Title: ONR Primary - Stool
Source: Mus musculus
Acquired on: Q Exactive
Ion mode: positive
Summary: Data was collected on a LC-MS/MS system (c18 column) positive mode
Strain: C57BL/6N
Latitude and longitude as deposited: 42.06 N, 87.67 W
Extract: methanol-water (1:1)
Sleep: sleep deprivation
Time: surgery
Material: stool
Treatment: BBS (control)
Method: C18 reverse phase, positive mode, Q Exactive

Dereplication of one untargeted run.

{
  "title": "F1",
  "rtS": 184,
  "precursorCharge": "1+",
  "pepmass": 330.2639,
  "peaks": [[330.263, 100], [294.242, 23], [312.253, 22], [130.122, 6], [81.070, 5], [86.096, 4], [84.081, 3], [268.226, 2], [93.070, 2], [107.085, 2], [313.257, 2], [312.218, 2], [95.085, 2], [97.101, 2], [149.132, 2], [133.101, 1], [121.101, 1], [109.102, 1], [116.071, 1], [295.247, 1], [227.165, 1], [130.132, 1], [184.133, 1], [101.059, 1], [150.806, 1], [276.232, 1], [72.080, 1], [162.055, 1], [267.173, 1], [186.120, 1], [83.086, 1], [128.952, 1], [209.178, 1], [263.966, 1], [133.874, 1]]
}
C18H36NO4+; most likely C18H35NO4 as [M+H]+. No structure assigned.

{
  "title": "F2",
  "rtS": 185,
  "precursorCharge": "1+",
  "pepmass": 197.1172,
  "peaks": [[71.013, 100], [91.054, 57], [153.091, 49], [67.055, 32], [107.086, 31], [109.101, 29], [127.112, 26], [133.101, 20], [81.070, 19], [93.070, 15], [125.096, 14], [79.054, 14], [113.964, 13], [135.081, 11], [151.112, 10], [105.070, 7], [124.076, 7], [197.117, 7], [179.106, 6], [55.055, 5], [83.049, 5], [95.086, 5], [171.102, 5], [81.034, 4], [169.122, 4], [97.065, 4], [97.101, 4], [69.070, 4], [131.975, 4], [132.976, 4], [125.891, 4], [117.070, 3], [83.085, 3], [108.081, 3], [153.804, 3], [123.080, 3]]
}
Assigned ions: 153.091 C9H13O2+, 91.054 C7H7+, 71.013 C3H3O2+, 67.055 C5H7+. Ion formula C11H17O3+; adduct and structure open.

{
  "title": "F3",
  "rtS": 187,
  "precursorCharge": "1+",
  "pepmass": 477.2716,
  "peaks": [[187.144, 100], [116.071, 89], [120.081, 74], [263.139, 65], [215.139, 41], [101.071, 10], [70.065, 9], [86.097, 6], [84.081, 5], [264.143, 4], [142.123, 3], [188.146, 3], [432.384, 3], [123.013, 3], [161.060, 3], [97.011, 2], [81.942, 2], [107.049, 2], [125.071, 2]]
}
Main product ions: 263.139 C14H19N2O3+, 215.139 C10H19N2O3+, 187.144 C9H19N2O2+, 120.081 C8H10N+, 116.071 C5H10NO2+, 101.071 C4H9N2O+. C24H37N4O6+; most likely C24H36N4O6 as [M+H]+. No structure assigned.
Chance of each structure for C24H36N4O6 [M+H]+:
19% CCC(C)C(NC(=O)C(N)C(C)O)C(=O)NC(Cc1ccccc1)C(=O)N1CCCC1C(=O)O (in silico)
3% CC(C)CC(NC(=O)C(N)C(C)O)C(=O)NC(Cc1ccccc1)C(=O)N1CCCC1C(=O)O (in silico)
78% something else

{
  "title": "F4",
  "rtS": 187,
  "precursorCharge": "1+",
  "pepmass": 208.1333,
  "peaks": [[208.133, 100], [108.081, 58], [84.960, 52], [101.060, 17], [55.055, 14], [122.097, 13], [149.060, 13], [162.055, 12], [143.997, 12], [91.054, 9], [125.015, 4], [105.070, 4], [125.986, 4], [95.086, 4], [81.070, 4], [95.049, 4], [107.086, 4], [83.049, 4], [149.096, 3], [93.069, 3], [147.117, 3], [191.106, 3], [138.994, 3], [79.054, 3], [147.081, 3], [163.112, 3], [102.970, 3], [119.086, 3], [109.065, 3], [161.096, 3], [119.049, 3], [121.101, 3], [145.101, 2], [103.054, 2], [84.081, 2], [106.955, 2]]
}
Assigned ions: 108.081 C7H10N+, 101.060 C5H9O2+, 55.055 C4H7+. Ion formula C12H18NO2+; adduct and structure open.

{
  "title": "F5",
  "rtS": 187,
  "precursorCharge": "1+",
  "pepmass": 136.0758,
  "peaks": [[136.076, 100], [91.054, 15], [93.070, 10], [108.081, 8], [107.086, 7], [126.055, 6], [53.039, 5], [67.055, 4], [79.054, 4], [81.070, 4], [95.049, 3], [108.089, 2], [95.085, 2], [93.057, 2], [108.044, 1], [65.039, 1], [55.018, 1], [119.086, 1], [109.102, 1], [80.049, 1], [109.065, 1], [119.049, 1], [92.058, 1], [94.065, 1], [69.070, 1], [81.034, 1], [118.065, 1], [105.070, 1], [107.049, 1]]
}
Main product ions: 108.081 C7H10N+, 93.070 C7H9+, 91.054 C7H7+, 53.039 C4H5+. Ion formula C8H10NO+; adduct and structure open.

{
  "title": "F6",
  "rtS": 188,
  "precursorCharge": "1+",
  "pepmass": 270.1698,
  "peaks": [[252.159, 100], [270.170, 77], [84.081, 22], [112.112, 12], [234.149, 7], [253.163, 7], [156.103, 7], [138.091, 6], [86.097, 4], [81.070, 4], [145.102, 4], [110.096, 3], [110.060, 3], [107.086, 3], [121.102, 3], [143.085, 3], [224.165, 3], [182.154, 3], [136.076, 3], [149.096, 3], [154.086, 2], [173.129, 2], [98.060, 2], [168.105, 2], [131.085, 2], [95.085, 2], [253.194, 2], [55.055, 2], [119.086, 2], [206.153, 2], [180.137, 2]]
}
Assigned ions: 252.159 C14H22NO3+, 84.081 C5H10N+. Ion formula C14H24NO4+; adduct and structure open.
Chance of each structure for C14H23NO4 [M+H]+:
14% O=C(O)CCCCCCCC(=O)C=CC=NCCO
3% CCCCCCCC(O)=C1C(=O)C(CCO)N=C1O (in silico)
83% something else

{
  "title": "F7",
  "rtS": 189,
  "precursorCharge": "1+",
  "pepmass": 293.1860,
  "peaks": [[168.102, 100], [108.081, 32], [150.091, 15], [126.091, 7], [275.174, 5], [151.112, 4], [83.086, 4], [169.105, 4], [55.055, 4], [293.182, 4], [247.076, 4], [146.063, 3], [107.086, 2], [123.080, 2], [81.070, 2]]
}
Assigned ions: 168.102 C9H14NO2+, 150.091 C9H12NO+, 126.091 C7H12NO+, 108.081 C7H10N+. Ion formula C16H25N2O3+; adduct and structure open.

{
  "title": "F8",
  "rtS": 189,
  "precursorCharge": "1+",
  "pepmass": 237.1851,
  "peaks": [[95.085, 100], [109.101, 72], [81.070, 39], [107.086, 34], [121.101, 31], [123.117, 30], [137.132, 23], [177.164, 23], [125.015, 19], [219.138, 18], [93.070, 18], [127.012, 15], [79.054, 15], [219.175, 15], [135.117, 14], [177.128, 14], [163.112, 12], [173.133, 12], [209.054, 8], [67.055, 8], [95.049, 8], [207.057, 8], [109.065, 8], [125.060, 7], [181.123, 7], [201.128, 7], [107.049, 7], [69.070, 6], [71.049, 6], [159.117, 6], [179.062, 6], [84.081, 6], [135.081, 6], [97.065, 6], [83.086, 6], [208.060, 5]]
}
C15H25O2+; most likely C15H24O2 as [M+H]+. No structure assigned.

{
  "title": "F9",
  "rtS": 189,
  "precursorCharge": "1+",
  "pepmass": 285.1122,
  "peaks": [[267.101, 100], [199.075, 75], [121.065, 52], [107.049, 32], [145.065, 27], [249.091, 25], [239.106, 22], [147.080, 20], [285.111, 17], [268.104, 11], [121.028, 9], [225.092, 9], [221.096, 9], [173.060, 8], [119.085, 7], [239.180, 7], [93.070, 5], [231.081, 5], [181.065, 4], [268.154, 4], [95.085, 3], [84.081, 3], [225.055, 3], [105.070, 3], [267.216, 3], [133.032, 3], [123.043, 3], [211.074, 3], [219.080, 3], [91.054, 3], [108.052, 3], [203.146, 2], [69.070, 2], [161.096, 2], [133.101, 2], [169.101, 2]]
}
Fragment formulas: 267.101 C17H15O3+, 199.075 C13H11O2+, 121.065 C8H9O+. Ion formula C17H17O4+; adduct and structure open.

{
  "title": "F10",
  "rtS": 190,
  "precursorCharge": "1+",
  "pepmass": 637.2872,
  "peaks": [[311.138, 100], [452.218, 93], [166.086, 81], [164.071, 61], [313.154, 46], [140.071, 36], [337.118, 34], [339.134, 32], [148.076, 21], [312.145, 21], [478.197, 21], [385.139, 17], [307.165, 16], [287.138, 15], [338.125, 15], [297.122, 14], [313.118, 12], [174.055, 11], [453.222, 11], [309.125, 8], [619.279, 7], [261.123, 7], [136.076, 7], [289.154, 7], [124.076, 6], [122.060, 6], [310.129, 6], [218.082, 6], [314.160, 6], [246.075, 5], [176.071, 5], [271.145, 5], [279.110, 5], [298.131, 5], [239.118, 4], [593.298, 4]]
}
C33H41N4O9+; most likely C33H40N4O9 as [M+H]+. No structure assigned.
Chance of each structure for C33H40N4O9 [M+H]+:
6% CC1=C(CCC(=O)O)C(=Cc2[nH]c(CC3NC(=O)C(C(O)CO)=C3C)c(C)c2CCC(=O)O)N=C1C=C1NC(=O)C(C)=C1CCO (in silico)
5% Cc1c(C=O)[nH]c(Cc2[nH]c3c(c2C)C(=O)C(C(=O)O)C3c2[nH]c(CC3NC(=O)C(CO)C3C)c(C)c2CCC(=O)O)c1CCO (in silico)
89% something else

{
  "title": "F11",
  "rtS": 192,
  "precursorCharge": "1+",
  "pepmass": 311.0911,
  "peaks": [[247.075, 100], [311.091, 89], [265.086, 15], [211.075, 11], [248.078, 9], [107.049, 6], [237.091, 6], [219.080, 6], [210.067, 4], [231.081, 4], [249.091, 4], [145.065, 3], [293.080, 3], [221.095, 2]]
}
C18H15O5+; most likely C18H14O5 as [M+H]+. No structure assigned.

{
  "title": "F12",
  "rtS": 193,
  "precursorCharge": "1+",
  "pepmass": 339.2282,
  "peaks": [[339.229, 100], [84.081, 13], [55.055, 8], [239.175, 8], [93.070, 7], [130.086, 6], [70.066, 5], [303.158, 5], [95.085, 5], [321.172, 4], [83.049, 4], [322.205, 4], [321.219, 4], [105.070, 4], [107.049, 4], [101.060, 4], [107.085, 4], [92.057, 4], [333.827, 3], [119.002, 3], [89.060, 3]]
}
Assigned ions: 239.175 C13H23N2O2+, 84.081 C5H10N+, 55.055 C4H7+. Ion formula probably C18H31N2O4+.
Chance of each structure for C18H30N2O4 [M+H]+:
10% CC1=CCCC2C(CC1)C2COC(=O)NCCCCC(N)C(=O)O
3% O=C(OCCN1CCN(CCOC(=O)C2CCC2)CC1)C1CCC1
87% something else

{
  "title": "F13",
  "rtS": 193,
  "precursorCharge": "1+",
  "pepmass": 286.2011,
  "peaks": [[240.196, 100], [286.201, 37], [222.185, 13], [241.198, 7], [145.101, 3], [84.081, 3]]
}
Assigned ions: 240.196 C14H26NO2+, 222.185 C14H24NO+. Ion formula C15H28NO4+; adduct and structure open.

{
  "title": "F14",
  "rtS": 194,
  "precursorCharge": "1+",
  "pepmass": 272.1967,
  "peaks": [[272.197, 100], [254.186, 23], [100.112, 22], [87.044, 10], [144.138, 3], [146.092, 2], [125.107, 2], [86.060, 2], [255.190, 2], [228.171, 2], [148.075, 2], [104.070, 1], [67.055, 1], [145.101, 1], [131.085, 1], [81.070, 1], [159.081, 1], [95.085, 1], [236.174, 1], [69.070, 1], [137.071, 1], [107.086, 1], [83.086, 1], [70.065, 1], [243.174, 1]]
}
Peaks explained: 254.186 C13H24N3O2+, 100.112 C6H14N+. Ion formula probably C13H26N3O3+.

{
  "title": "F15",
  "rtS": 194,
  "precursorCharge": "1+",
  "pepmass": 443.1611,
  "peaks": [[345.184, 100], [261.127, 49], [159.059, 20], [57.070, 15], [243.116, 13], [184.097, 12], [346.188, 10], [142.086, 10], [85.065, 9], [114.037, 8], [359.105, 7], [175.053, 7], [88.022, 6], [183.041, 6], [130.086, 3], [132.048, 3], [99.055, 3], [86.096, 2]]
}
Fragments: 345.184 C16H29N2O4S+, 261.127 C11H21N2O3S+. C16H32N2O8PS+; most likely C16H31N2O8PS as [M+H]+. No structure assigned.

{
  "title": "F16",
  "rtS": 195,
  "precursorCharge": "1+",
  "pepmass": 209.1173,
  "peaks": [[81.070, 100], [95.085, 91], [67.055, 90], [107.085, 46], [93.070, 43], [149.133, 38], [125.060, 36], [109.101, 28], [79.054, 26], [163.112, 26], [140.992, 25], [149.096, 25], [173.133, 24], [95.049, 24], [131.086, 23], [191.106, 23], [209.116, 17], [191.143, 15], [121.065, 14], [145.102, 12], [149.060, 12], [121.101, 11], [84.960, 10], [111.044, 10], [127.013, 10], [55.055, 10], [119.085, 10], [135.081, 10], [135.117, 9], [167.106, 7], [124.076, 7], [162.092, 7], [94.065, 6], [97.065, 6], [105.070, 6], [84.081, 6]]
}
Ion formula C12H17O3+; adduct and structure open.

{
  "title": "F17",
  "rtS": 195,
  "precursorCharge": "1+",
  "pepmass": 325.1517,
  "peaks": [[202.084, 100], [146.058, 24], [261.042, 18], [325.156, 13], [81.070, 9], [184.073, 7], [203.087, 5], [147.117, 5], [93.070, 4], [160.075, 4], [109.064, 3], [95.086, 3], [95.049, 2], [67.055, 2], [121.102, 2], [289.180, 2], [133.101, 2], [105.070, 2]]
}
No confident match or formula.

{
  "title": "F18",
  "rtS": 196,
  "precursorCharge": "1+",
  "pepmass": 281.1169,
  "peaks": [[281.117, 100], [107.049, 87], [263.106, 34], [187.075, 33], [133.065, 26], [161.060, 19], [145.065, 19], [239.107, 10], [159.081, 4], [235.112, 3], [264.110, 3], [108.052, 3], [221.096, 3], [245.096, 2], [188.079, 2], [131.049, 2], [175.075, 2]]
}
Peaks explained: 263.106 C18H15O2+, 107.049 C7H7O+. Ion formula C18H17O3+; adduct and structure open.
